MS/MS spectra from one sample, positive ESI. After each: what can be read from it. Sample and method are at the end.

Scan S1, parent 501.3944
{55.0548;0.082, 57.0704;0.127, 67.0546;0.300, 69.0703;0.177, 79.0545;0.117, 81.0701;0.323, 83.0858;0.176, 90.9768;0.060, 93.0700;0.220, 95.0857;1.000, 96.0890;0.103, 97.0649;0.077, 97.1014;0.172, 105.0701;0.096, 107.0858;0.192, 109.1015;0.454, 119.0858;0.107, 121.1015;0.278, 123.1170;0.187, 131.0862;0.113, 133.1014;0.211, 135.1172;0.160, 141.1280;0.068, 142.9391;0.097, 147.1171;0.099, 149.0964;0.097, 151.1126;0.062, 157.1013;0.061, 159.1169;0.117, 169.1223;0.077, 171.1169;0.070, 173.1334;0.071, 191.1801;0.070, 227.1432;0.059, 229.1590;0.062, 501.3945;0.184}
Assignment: Level 3: related to the [M+H-H2O]+ ion of Protopanaxadiol, CC(C)=CCCC(C)(O)C1CCC2(C)C1C(O)CC1C3(C)CCC(O)C(C)(C)C3CCC12C, with +C2H2O2 (+58.0055 Da). That gives C32H53O4+. Treat the relationship as a lead only. Retention time: 379 s.
Fragment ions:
  m/z 55.0548 C4H7+
  m/z 57.0704 C4H9+
  m/z 67.0546 C5H7+
  m/z 69.0703 C5H9+
  m/z 79.0545 C6H7+
  m/z 81.0701 C6H9+
  m/z 83.0858 C6H11+
  m/z 93.0700 C7H9+
  m/z 95.0857 C7H11+
  m/z 97.1014 C7H13+
  m/z 105.0701 C8H9+
  m/z 107.0858 C8H11+
  m/z 109.1015 C8H13+
  m/z 119.0858 C9H11+
  m/z 121.1015 C9H13+
  m/z 123.1170 C9H15+
  m/z 131.0862 C10H11+
  m/z 133.1014 C10H13+
  m/z 135.1172 C10H15+
  m/z 147.1171 C11H15+
  m/z 157.1013 C12H13+
  m/z 159.1169 C12H15+
  m/z 169.1223 C10H17O2+
  m/z 173.1334 C13H17+
  m/z 191.1801 C14H23+
  m/z 501.3945 precursor

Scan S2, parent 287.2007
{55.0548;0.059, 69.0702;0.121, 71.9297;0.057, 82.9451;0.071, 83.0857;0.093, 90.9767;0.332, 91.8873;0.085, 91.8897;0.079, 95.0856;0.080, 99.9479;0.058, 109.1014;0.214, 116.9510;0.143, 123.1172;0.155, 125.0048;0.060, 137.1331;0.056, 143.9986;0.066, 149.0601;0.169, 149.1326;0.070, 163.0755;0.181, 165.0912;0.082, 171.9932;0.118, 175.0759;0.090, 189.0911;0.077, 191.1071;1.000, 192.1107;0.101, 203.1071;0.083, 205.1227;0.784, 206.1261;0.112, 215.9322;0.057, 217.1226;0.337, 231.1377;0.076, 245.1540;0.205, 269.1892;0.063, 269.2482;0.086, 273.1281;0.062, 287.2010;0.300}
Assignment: The ion is C19H27O2+. Retention time: 339 s.
Fragment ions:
  m/z 55.0548 C4H7+
  m/z 69.0702 C5H9+
  m/z 83.0857 C6H11+
  m/z 95.0856 C7H11+ loss of C12H16O2
  m/z 109.1014 C8H13+ loss of C11H14O2
  m/z 123.1172 C9H15+ loss of C10H12O2
  m/z 137.1331 C10H17+ loss of C9H10O2
  m/z 149.0601 C9H9O2+ loss of C10H18
  m/z 149.1326 C11H17+ loss of C8H10O2
  m/z 163.0755 C10H11O2+ loss of C9H16
  m/z 165.0912 C10H13O2+ loss of C9H14
  m/z 175.0759 C11H11O2+ loss of C8H16
  m/z 189.0911 C12H13O2+ loss of C7H14
  m/z 191.1071 C12H15O2+ loss of C7H12
  m/z 203.1071 C13H15O2+ loss of C6H12
  m/z 205.1227 C13H17O2+ loss of C6H10
  m/z 217.1226 C14H17O2+ loss of C5H10
  m/z 231.1377 C15H19O2+ loss of C4H8
  m/z 245.1540 C16H21O2+ loss of C3H6
  m/z 287.2010 precursor

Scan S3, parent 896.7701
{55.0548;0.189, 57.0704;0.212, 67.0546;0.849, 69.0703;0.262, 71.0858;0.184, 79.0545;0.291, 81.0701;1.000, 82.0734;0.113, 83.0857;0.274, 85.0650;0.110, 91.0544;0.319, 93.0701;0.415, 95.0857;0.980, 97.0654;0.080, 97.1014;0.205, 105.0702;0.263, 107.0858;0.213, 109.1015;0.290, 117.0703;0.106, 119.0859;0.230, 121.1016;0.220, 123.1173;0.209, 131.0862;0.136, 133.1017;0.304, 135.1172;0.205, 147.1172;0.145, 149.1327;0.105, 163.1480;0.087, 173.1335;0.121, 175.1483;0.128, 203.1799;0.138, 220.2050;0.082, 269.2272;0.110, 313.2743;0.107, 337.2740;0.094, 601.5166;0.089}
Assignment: Best ion formula, uncertain: C57H102NO6+. Retention time: 474 s.
Fragment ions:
  m/z 55.0548 C4H7+
  m/z 57.0704 C4H9+
  m/z 67.0546 C5H7+
  m/z 69.0703 C5H9+
  m/z 71.0858 C5H11+
  m/z 79.0545 C6H7+
  m/z 81.0701 C6H9+
  m/z 83.0857 C6H11+
  m/z 85.0650 C5H9O+
  m/z 91.0544 C7H7+
  m/z 93.0701 C7H9+
  m/z 95.0857 C7H11+
  m/z 97.0654 C6H9O+
  m/z 97.1014 C7H13+
  m/z 105.0702 C8H9+
  m/z 107.0858 C8H11+
  m/z 109.1015 C8H13+
  m/z 117.0703 C9H9+
  m/z 119.0859 C9H11+
  m/z 121.1016 C9H13+
  m/z 123.1173 C9H15+
  m/z 131.0862 C10H11+
  m/z 133.1017 C10H13+
  m/z 135.1172 C10H15+
  m/z 147.1172 C11H15+
  m/z 149.1327 C11H17+
  m/z 163.1480 C12H19+
  m/z 173.1335 C13H17+
  m/z 175.1483 C13H19+
  m/z 203.1799 C15H23+
  m/z 269.2272 C20H29+
  m/z 313.2743 C19H37O3+
  m/z 337.2740 C21H37O3+

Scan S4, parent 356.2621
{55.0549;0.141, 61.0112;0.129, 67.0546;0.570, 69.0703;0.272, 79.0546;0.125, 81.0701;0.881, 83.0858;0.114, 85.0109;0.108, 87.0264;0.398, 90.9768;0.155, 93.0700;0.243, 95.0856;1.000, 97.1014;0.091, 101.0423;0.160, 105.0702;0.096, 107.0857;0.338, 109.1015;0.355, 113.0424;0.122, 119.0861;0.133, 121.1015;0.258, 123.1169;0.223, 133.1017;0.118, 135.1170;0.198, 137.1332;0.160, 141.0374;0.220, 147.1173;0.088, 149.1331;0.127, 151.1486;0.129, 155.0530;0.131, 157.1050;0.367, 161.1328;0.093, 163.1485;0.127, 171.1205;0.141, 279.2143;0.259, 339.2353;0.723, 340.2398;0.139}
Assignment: C20H38NO2S+ fits the precursor and fragments; [M+H]+ of C20H37NO2S. Structure not assigned. Retention time: 296 s.
Fragment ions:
  m/z 55.0549 C4H7+
  m/z 61.0112 C2H5S+
  m/z 67.0546 C5H7+
  m/z 69.0703 C5H9+
  m/z 79.0546 C6H7+
  m/z 81.0701 C6H9+
  m/z 83.0858 C6H11+
  m/z 85.0109 C4H5S+
  m/z 87.0264 C4H7S+
  m/z 93.0700 C7H9+
  m/z 95.0856 C7H11+
  m/z 97.1014 C7H13+
  m/z 101.0423 C5H9S+
  m/z 105.0702 C8H9+
  m/z 107.0857 C8H11+
  m/z 109.1015 C8H13+
  m/z 113.0424 C6H9S+
  m/z 119.0861 C9H11+
  m/z 121.1015 C9H13+
  m/z 123.1169 C9H15+
  m/z 133.1017 C10H13+
  m/z 135.1170 C10H15+
  m/z 137.1332 C10H17+
  m/z 141.0374 C7H9OS+
  m/z 147.1173 C11H15+
  m/z 149.1331 C11H17+
  m/z 151.1486 C11H19+
  m/z 155.0530 C8H11OS+
  m/z 157.1050 C9H17S+ loss of C11H21NO2
  m/z 161.1328 C12H17+ loss of C8H21NO2S
  m/z 163.1485 C12H19+ loss of C8H19NO2S
  m/z 171.1205 C10H19S+ loss of C10H19NO2
  m/z 279.2143 C18H31S+ loss of C2H7NO2
  m/z 339.2353 C20H35O2S+ loss of NH3

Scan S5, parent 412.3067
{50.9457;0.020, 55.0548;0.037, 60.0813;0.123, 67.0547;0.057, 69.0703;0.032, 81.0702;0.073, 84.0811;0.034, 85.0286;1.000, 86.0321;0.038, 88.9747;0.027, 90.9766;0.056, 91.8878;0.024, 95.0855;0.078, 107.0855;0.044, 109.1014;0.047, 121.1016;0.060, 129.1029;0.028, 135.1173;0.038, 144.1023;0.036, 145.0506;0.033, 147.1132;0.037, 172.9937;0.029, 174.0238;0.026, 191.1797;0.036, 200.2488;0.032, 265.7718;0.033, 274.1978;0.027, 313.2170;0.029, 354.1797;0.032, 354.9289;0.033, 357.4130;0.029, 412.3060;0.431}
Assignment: CAR 16:2;O, C23H41NO5, [M+H]+; acylcarnitine by its class-specific fragments. Only the carbons, unsaturation and extra oxygens of the chain are known. Retention time: 268 s.
Fragment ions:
  m/z 60.0813 C3H10N+
  m/z 67.0547 C5H7+
  m/z 81.0702 C6H9+
  m/z 85.0286 C4H5O2+
  m/z 95.0855 C7H11+
  m/z 107.0855 C8H11+
  m/z 109.1014 C8H13+
  m/z 121.1016 C9H13+
  m/z 412.3060 precursor

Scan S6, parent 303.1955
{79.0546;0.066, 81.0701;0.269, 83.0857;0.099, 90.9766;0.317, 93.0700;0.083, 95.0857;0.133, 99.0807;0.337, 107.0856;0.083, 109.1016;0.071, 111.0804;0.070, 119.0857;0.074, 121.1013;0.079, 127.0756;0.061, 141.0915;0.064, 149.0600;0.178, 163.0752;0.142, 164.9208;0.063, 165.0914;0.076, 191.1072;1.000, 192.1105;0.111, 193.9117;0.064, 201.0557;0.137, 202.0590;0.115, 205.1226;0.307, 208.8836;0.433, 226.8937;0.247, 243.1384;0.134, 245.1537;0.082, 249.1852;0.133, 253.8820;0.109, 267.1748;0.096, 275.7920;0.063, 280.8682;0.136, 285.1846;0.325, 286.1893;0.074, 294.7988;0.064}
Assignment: The ion is C19H27O3+. Retention time: 241 s.
Fragment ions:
  m/z 79.0546 C6H7+
  m/z 81.0701 C6H9+
  m/z 83.0857 C6H11+
  m/z 93.0700 C7H9+
  m/z 95.0857 C7H11+
  m/z 99.0807 C6H11O+
  m/z 107.0856 C8H11+ loss of C11H16O3
  m/z 109.1016 C8H13+ loss of C11H14O3
  m/z 111.0804 C7H11O+ loss of C12H16O2
  m/z 119.0857 C9H11+ loss of C10H16O3
  m/z 121.1013 C9H13+ loss of C10H14O3
  m/z 127.0756 C7H11O2+ loss of C12H16O
  m/z 141.0915 C8H13O2+ loss of C11H14O
  m/z 149.0600 C9H9O2+ loss of C10H18O
  m/z 163.0752 C10H11O2+ loss of C9H16O
  m/z 165.0914 C10H13O2+ loss of C9H14O
  m/z 191.1072 C12H15O2+ loss of C7H12O
  m/z 205.1226 C13H17O2+ loss of C6H10O
  m/z 243.1384 C16H19O2+ loss of C3H8O
  m/z 245.1537 C16H21O2+ loss of C3H6O
  m/z 249.1852 C16H25O2+ loss of C3H2O
  m/z 267.1748 C19H23O+ loss of 2 H2O
  m/z 285.1846 C19H25O2+ loss of H2O

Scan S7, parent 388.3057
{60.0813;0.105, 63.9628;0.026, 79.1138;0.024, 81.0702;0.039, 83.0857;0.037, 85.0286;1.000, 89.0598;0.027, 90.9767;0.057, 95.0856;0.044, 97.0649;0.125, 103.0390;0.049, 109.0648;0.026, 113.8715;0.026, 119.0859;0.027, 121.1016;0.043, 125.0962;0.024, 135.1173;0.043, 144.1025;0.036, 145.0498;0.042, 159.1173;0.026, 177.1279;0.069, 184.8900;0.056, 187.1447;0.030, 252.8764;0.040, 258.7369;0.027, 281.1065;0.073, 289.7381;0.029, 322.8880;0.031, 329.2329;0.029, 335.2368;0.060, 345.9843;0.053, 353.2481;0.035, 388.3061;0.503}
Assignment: [M+H]+ of CAR 14:0;O, C21H41NO5 (rule-based lipid annotation). Retention time: 271 s.
Fragment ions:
  m/z 60.0813 C3H10N+
  m/z 85.0286 C4H5O2+
  m/z 95.0856 C7H11+
  m/z 97.0649 C6H9O+
  m/z 103.0390 C4H7O3+
  m/z 121.1016 C9H13+
  m/z 135.1173 C10H15+
  m/z 145.0498 C6H9O4+
  m/z 177.1279 C12H17O+
  m/z 388.3061 precursor

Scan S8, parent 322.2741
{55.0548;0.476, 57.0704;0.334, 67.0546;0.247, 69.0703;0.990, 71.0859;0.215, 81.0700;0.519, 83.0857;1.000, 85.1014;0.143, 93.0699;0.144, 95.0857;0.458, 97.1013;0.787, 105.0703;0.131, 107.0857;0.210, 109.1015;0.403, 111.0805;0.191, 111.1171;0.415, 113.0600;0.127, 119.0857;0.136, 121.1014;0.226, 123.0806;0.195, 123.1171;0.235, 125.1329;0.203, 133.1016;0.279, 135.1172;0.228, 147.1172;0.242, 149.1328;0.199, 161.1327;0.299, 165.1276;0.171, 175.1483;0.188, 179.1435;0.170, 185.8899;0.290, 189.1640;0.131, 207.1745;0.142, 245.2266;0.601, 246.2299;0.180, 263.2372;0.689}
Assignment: The ion is C20H36NO2+. Retention time: 398 s.
Fragment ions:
  m/z 55.0548 C4H7+
  m/z 57.0704 C4H9+
  m/z 67.0546 C5H7+
  m/z 69.0703 C5H9+
  m/z 71.0859 C5H11+
  m/z 81.0700 C6H9+
  m/z 83.0857 C6H11+
  m/z 85.1014 C6H13+
  m/z 93.0699 C7H9+
  m/z 95.0857 C7H11+
  m/z 97.1013 C7H13+
  m/z 105.0703 C8H9+
  m/z 107.0857 C8H11+
  m/z 109.1015 C8H13+
  m/z 111.0805 C7H11O+
  m/z 111.1171 C8H15+
  m/z 113.0600 C6H9O2+
  m/z 119.0857 C9H11+
  m/z 121.1014 C9H13+
  m/z 123.0806 C8H11O+ loss of C12H25NO
  m/z 123.1171 C9H15+ loss of C11H21NO2
  m/z 125.1329 C9H17+ loss of C11H19NO2
  m/z 133.1016 C10H13+ loss of C10H23NO2
  m/z 135.1172 C10H15+ loss of C10H21NO2
  m/z 147.1172 C11H15+ loss of C9H21NO2
  m/z 149.1328 C11H17+ loss of C9H19NO2
  m/z 161.1327 C12H17+ loss of C8H19NO2
  m/z 165.1276 C11H17O+ loss of C9H19NO
  m/z 175.1483 C13H19+ loss of C7H17NO2
  m/z 179.1435 C12H19O+ loss of C8H17NO
  m/z 189.1640 C14H21+ loss of C6H15NO2
  m/z 207.1745 C14H23O+ loss of C6H13NO
  m/z 245.2266 C18H29+ loss of C2H7NO2
  m/z 263.2372 C18H31O+ loss of C2H5NO

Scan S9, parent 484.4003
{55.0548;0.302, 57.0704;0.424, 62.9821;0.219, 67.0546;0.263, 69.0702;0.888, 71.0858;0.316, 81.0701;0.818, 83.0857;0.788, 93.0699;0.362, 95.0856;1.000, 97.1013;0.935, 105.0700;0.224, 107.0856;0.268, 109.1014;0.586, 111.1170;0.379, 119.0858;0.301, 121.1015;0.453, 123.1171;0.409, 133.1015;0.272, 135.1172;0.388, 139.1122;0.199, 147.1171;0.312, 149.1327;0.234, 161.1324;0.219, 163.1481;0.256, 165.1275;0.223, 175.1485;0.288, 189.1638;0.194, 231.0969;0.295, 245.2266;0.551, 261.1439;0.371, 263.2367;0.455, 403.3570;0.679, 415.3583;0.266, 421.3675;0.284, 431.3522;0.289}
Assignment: Precursor ion composition C28H54NO5+; no structure assigned. Retention time: 413 s.
Fragment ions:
  m/z 55.0548 C4H7+
  m/z 57.0704 C4H9+
  m/z 67.0546 C5H7+
  m/z 69.0702 C5H9+
  m/z 71.0858 C5H11+
  m/z 81.0701 C6H9+
  m/z 83.0857 C6H11+
  m/z 93.0699 C7H9+
  m/z 95.0856 C7H11+
  m/z 97.1013 C7H13+
  m/z 105.0700 C8H9+
  m/z 107.0856 C8H11+
  m/z 109.1014 C8H13+
  m/z 111.1170 C8H15+
  m/z 119.0858 C9H11+
  m/z 121.1015 C9H13+
  m/z 123.1171 C9H15+
  m/z 133.1015 C10H13+
  m/z 135.1172 C10H15+
  m/z 139.1122 C9H15O+
  m/z 147.1171 C11H15+
  m/z 149.1327 C11H17+
  m/z 161.1324 C12H17+
  m/z 163.1481 C12H19+
  m/z 165.1275 C11H17O+
  m/z 175.1485 C13H19+
  m/z 189.1638 C14H21+
  m/z 245.2266 C18H29+
  m/z 263.2367 C18H31O+
  m/z 403.3570 C27H47O2+ loss of CH7NO3
  m/z 421.3675 C27H49O3+ loss of CH5NO2
  m/z 431.3522 C28H47O3+ loss of 2 H2O + NH3

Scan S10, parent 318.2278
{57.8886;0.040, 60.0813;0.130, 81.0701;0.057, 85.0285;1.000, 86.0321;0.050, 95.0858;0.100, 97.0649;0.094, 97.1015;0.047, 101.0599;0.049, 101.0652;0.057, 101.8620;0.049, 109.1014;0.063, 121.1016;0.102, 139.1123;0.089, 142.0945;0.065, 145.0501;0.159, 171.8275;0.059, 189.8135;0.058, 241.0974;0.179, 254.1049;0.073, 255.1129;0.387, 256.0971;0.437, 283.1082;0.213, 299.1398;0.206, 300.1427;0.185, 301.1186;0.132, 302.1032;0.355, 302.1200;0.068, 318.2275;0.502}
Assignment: Fragments are those of a acylcarnitine. Mass fits CAR 9:0;O, C16H31NO5, as [M+H]+. Retention time: 188 s.
Fragment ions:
  m/z 60.0813 C3H10N+
  m/z 81.0701 C6H9+
  m/z 85.0285 C4H5O2+
  m/z 95.0858 C7H11+
  m/z 97.0649 C6H9O+
  m/z 97.1015 C7H13+
  m/z 101.0599 C5H9O2+
  m/z 109.1014 C8H13+
  m/z 121.1016 C9H13+ loss of C7H19NO5
  m/z 139.1123 C9H15O+ loss of C7H17NO4
  m/z 145.0501 C6H9O4+ loss of C10H23NO
  m/z 318.2275 precursor

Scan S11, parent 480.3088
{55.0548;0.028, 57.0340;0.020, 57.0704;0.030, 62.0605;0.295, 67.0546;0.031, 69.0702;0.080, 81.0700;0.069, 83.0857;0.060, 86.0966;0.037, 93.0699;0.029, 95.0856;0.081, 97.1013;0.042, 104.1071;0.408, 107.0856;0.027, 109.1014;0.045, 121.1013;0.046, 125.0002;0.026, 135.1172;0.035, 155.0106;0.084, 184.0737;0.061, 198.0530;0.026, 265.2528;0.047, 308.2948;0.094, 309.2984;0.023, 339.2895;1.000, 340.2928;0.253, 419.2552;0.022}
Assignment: The ion is C23H47NO7P+. Likely class: Glycerophospholipids. Retention time: 319 s.
Fragment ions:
  m/z 62.0605 C2H8NO+
  m/z 69.0702 C5H9+
  m/z 81.0700 C6H9+
  m/z 83.0857 C6H11+
  m/z 95.0856 C7H11+
  m/z 97.1013 C7H13+
  m/z 104.1071 C5H14NO+
  m/z 109.1014 C8H13+
  m/z 121.1013 C9H13+
  m/z 155.0106 C3H8O5P+
  m/z 184.0737 C5H15NO4P+
  m/z 265.2528 C18H33O+
  m/z 308.2948 C20H38NO+ loss of C3H9O6P
  m/z 339.2895 C21H39O3+ loss of C2H8NO4P

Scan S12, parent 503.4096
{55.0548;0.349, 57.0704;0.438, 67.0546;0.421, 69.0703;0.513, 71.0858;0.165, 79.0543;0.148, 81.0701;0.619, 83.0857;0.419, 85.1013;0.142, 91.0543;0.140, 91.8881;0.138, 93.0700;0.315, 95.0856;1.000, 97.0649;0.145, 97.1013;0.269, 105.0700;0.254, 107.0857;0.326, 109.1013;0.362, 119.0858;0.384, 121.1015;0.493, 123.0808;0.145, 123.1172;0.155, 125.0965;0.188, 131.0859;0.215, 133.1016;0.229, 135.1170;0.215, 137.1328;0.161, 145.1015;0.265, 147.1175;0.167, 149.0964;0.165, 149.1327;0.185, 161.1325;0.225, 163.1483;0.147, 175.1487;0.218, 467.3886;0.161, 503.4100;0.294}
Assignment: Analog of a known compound (CC(C(O)C=CC(C)(C)O)C1CCC2(C)C3C(=O)C=C4C(CCC(O)C4(C)C)C3(C)CCC12C); mass difference +30.0470, +C2H6. Formula C32H54O4, [M+H]+. Treat the relationship as a lead only. Retention time: 413 s.
Fragment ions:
  m/z 55.0548 C4H7+
  m/z 67.0546 C5H7+
  m/z 69.0703 C5H9+
  m/z 79.0543 C6H7+
  m/z 81.0701 C6H9+
  m/z 83.0857 C6H11+
  m/z 85.1013 C6H13+
  m/z 91.0543 C7H7+
  m/z 93.0700 C7H9+
  m/z 95.0856 C7H11+
  m/z 97.0649 C6H9O+
  m/z 97.1013 C7H13+
  m/z 105.0700 C8H9+
  m/z 107.0857 C8H11+
  m/z 109.1013 C8H13+
  m/z 119.0858 C9H11+
  m/z 121.1015 C9H13+
  m/z 123.1172 C9H15+
  m/z 125.0965 C8H13O+
  m/z 131.0859 C10H11+
  m/z 133.1016 C10H13+
  m/z 135.1170 C10H15+
  m/z 137.1328 C10H17+
  m/z 145.1015 C11H13+
  m/z 147.1175 C11H15+
  m/z 149.0964 C10H13O+
  m/z 149.1327 C11H17+
  m/z 161.1325 C12H17+
  m/z 163.1483 C12H19+
  m/z 175.1487 C13H19+
  m/z 503.4100 precursor

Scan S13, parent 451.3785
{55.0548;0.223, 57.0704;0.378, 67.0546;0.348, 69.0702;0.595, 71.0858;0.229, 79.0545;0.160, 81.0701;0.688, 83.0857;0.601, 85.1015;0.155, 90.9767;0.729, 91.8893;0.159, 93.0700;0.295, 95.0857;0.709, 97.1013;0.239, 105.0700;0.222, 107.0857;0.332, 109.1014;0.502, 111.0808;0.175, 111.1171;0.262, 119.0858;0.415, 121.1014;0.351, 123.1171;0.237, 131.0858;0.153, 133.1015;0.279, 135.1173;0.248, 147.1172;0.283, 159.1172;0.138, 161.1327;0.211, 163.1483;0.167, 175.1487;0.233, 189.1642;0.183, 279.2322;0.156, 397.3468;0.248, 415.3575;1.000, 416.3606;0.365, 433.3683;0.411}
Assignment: The ion is C28H51O4+. Retention time: 414 s.
Fragment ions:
  m/z 55.0548 C4H7+
  m/z 57.0704 C4H9+
  m/z 67.0546 C5H7+
  m/z 69.0702 C5H9+
  m/z 71.0858 C5H11+
  m/z 79.0545 C6H7+
  m/z 81.0701 C6H9+
  m/z 83.0857 C6H11+
  m/z 85.1015 C6H13+
  m/z 93.0700 C7H9+
  m/z 95.0857 C7H11+
  m/z 97.1013 C7H13+
  m/z 105.0700 C8H9+
  m/z 107.0857 C8H11+
  m/z 109.1014 C8H13+
  m/z 111.0808 C7H11O+
  m/z 111.1171 C8H15+
  m/z 119.0858 C9H11+
  m/z 121.1014 C9H13+
  m/z 123.1171 C9H15+
  m/z 131.0858 C10H11+
  m/z 133.1015 C10H13+
  m/z 135.1173 C10H15+
  m/z 147.1172 C11H15+
  m/z 159.1172 C12H15+
  m/z 161.1327 C12H17+
  m/z 163.1483 C12H19+
  m/z 175.1487 C13H19+
  m/z 189.1642 C14H21+
  m/z 279.2322 C18H31O2+ loss of C10H20O2
  m/z 397.3468 C28H45O+ loss of 3 H2O
  m/z 415.3575 C28H47O2+ loss of 2 H2O
  m/z 433.3683 C28H49O3+ loss of H2O

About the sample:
Organism or sample type: Homo sapiens
Mass spectrometer: Q Exactive
Study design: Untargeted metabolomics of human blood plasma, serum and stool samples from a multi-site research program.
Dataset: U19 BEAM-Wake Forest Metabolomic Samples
